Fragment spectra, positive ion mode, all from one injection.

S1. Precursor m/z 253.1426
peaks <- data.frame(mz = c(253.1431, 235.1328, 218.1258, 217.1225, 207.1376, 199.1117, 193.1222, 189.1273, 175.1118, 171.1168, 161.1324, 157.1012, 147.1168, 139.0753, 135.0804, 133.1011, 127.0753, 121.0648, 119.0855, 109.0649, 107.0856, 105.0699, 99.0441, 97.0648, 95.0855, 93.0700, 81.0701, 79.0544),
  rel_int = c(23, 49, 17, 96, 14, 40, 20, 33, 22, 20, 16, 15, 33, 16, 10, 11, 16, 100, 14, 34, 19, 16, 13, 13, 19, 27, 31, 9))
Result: The ion is C14H21O4+. tR 2.7 min.

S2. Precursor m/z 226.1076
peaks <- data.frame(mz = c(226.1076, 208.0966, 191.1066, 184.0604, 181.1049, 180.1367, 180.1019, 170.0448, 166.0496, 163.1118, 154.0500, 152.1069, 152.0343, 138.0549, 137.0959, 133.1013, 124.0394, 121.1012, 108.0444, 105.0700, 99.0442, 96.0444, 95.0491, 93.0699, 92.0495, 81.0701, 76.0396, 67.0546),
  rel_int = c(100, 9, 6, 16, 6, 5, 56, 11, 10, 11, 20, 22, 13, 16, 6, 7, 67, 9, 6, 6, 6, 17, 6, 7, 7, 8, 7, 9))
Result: Likely formula C11H15NO4 ([M+H]+, ion C11H16NO4+). tR 2.7 min.

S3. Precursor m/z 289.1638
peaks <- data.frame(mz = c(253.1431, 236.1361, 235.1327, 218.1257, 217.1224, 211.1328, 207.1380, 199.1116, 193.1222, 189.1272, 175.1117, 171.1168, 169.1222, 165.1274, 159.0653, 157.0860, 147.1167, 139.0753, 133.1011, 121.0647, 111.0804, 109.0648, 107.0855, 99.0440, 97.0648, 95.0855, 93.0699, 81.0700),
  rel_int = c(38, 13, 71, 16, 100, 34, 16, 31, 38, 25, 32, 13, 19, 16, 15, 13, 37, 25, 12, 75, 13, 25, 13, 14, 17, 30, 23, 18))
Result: Likely formula C14H24O6 ([M+H]+, ion C14H25O6+). tR 2.7 min.
Chance of each structure for C14H24O6 [M+H]+: 3,10-dihydroxy-4,9-dimethyldodec-6-enedioic acid, CC(CC=CCC(C)C(O)CC(=O)O)C(O)CC(=O)O 0.30; not listed 0.70

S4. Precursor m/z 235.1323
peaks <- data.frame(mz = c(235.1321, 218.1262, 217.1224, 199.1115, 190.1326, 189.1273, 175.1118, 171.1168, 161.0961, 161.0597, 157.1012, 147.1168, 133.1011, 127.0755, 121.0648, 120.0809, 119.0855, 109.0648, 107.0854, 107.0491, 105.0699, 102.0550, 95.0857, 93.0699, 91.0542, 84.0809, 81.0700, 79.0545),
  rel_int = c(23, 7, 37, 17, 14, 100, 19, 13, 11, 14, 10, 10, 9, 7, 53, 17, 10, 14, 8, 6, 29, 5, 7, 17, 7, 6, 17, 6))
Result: The ion is best explained as C14H19O3+. Co-elutes with S1, which gives this ion as a fragment: possibly formed in the source. tR 2.7 min.

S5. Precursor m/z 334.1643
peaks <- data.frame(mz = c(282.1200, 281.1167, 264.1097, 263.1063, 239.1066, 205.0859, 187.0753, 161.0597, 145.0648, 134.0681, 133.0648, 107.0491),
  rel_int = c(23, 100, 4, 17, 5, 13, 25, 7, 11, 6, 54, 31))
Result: Likely formula C18H20O5 ([M+NH4]+, ion C18H24NO5+). tR 2.7 min.

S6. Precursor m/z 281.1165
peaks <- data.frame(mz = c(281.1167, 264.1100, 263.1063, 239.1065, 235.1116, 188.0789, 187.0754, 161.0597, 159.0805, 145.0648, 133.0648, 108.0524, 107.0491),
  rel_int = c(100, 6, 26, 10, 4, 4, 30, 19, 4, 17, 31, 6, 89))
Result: The ion is C18H17O3+. tR 2.7 min.

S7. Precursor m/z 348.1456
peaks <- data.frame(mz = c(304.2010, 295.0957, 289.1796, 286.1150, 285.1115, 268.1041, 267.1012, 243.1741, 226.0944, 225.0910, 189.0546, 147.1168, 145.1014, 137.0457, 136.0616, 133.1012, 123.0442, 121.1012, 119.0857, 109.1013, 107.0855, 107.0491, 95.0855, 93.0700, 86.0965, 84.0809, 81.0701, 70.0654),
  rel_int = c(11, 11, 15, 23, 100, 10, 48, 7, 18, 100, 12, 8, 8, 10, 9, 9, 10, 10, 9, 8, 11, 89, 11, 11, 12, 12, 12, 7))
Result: Likely formula C18H18O6 ([M+NH4]+, ion C18H22NO6+). tR 2.8 min.

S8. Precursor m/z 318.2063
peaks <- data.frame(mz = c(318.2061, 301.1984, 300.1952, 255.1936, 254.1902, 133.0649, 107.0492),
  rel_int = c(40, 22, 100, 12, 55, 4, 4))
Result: The ion is C19H28NO3+. tR 2.8 min.

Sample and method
Sample origin: Mus musculus
Instrument: Q Exactive
Preparation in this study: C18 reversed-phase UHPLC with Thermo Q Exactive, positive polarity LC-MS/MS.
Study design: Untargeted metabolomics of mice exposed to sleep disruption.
Strain: C57BL/6N
Treatment: sleep disruption (group not specified)
Method: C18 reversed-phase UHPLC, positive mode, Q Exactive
Project: ONR MouseStudy
Accession: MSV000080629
